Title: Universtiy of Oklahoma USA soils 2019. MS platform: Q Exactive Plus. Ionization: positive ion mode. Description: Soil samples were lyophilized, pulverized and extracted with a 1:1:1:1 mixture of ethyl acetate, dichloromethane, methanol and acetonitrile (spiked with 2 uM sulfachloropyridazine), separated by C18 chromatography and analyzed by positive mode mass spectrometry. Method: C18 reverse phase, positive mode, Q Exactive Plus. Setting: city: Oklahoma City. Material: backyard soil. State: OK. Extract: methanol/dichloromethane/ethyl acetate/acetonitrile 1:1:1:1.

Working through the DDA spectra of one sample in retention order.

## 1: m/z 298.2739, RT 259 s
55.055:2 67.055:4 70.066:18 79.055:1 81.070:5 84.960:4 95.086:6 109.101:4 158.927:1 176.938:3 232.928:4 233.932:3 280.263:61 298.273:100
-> Ion formula C18H36NO2+; adduct and structure open.
Candidates for C18H35NO2 [M+H]+, with the chance of each: 32% Cassine, CC(=O)CCCCCCCCCCC1CCC(O)C(C)N1; 5% Lepadin D, CCCC(O)CCCCC1CCCC2NC(C)C(O)CC12; 63% something else

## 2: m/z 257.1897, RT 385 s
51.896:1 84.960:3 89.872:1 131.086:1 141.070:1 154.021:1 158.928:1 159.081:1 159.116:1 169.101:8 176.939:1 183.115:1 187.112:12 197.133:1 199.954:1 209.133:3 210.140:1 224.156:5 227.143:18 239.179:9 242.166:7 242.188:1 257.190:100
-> Ion formula C18H25O+; adduct and structure open.

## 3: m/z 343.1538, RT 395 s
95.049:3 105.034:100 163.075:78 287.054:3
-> Fragments: 163.075 C10H11O2+, 105.034 C7H5O+. Ion formula C20H23O5+; adduct and structure open. Likely class: Benzene and substituted derivatives.

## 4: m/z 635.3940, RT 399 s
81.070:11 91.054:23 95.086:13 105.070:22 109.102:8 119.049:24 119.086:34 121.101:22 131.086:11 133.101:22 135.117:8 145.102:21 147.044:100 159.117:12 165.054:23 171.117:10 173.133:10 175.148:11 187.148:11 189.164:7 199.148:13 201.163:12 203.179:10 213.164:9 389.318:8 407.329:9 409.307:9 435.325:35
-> Ion C39H55O7+, likely [M+H]+ of C39H54O7; structure open.

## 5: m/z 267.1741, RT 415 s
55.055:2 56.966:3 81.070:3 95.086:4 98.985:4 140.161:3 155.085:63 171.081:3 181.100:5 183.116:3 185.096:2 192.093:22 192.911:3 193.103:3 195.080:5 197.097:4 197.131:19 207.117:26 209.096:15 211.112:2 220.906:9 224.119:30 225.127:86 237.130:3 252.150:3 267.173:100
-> Ion formula C19H23O+; adduct and structure open.

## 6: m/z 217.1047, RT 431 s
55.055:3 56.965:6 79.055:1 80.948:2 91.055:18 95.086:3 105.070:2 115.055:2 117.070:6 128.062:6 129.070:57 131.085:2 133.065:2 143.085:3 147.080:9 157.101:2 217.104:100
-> Formula only (level 4): ion C14H17S+; adduct uncertain.

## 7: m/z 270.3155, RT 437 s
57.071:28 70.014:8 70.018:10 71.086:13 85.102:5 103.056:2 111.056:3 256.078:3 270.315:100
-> Ion formula C18H40N+; adduct and structure open. Likely class: Organonitrogen compounds.

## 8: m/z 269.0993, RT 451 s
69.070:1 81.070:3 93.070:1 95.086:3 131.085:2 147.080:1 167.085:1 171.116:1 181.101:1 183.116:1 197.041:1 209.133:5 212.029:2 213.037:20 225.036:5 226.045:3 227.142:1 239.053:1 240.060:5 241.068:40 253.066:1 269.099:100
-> Level 3: C17H16OS | [M+H]+ | 2,4-Diethyl-thioxanthen-9-one or isomer | CCc1cc(CC)c2sc3ccccc3c(=O)c2c1

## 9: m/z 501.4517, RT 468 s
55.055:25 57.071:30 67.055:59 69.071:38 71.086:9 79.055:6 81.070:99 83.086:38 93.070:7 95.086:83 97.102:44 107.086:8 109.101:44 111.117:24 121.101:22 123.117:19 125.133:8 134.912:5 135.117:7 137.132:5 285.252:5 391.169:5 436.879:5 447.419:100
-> Ion C30H61O5+, likely [M+H]+ of C30H60O5; structure open.
Candidates for C30H60O5 [M+H]+, with the chance of each: 6% 15,28,30-trihydroxytriacontanoic acid, O=C(O)CCCCCCCCCCCCCC(O)CCCCCCCCCCCCC(O)CCO; 4% 2-[2,2,3,3-tetrakis(2-hydroxyethyl)cycloicosyl]ethanol, OCCC1CCCCCCCCCCCCCCCCCC(CCO)(CCO)C1(CCO)CCO; 90% something else

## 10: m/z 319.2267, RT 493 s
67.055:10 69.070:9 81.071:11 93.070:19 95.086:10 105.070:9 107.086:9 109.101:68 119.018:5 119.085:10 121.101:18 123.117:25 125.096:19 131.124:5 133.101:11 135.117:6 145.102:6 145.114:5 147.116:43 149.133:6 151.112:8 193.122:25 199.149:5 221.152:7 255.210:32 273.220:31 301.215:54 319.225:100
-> Ion formula C20H31O3+; adduct and structure open. Likely class: Prenol lipids.

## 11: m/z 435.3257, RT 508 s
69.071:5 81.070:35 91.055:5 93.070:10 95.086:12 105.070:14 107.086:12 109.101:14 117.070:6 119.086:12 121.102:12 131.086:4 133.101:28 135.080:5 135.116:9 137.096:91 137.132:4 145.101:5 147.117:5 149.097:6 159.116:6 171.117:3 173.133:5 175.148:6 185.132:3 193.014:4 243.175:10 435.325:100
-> Ion formula probably C30H43O2+.

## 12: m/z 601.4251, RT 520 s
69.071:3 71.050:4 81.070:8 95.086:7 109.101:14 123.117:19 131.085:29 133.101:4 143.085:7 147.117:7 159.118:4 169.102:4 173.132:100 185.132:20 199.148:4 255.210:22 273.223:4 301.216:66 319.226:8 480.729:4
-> Ion formula C40H57O4+; adduct and structure open.

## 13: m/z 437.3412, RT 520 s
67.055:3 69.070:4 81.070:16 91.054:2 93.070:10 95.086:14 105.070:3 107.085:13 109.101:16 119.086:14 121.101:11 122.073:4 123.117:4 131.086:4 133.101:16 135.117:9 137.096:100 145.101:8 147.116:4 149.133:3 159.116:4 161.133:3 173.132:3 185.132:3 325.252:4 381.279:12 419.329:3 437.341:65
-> Ion formula C30H45O2+; adduct and structure open.

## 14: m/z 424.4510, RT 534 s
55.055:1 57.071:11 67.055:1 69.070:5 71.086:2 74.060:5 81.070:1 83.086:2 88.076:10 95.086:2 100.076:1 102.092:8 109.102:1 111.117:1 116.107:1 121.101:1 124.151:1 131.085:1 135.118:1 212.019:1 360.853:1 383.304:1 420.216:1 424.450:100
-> Ion C28H58NO+, likely [M+H]+ of C28H57NO; structure open. Likely class: Fatty Acyls.
Candidates for C28H57NO [M+H]+, with the chance of each: 41% octacosanamide, CCCCCCCCCCCCCCCCCCCCCCCCCCCC(N)=O; 59% something else

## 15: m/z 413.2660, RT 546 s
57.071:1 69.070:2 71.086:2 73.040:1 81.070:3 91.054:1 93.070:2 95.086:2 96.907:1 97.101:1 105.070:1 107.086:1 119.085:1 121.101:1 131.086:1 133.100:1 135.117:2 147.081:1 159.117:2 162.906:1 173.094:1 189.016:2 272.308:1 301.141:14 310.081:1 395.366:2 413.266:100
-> Fragment formulas: 301.141 C16H22NaO4+, 81.070 C6H9+. Ion C24H38NaO4+, likely [M+Na]+ of C24H38O4; structure open.
Candidates for C24H38O4 [M+Na]+, with the chance of each: 18% dioctyl benzene-1,4-dicarboxylate, CCCCCCCCOC(=O)c1ccc(C(=O)OCCCCCCCC)cc1; 15% Bis(2-ethylhexyl) terephthalate, CCCCC(CC)COC(=O)c1ccc(C(=O)OCC(CC)CCCC)cc1; 6% bis(2-ethylhexyl) benzene-1,3-dicarboxylate, CCCCC(CC)COC(=O)c1cccc(C(=O)OCC(CC)CCCC)c1; 4% bis(2-methylheptyl) benzene-1,4-dicarboxylate, CCCCCC(C)COC(=O)c1ccc(C(=O)OCC(C)CCCCC)cc1; 4% dioctyl benzene-1,3-dicarboxylate, CCCCCCCCOC(=O)c1cccc(C(=O)OCCCCCCCC)c1; 53% something else

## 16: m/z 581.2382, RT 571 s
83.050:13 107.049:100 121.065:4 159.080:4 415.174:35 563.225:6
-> Ion C32H37O10+, likely [M+H]+ of C32H36O10; structure open.
Candidates for C32H36O10 [M+H]+, with the chance of each: 21% O=C(CCc1ccc(O)cc1)OCC(CO)(COC(=O)CCc1ccc(O)cc1)COC(=O)CCc1ccc(O)cc1 (in silico); 79% something else

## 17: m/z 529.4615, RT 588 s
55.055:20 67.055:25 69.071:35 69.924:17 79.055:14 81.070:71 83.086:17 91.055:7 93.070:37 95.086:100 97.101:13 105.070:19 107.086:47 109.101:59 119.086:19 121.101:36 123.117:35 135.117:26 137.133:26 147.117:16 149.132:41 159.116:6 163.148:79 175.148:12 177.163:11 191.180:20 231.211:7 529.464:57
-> Main product ions: 163.148 C12H19+, 109.101 C8H13+, 95.086 C7H11+, 81.070 C6H9+. Ion formula C35H61O3+; adduct and structure open. Likely class: Prenol lipids.

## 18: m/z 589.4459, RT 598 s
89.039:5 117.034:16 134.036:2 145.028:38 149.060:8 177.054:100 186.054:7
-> Ion formula C36H61O6+; adduct and structure open. Likely class: Cinnamic acids and derivatives.

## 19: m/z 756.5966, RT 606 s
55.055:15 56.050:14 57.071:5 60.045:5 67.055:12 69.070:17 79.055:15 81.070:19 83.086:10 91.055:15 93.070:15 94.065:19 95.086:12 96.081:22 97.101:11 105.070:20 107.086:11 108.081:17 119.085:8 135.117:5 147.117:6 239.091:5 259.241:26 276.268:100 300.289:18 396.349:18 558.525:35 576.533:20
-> Ion C43H82NO9+, likely [M+H]+ of C43H81NO9; structure open. Likely class: Sphingolipids.
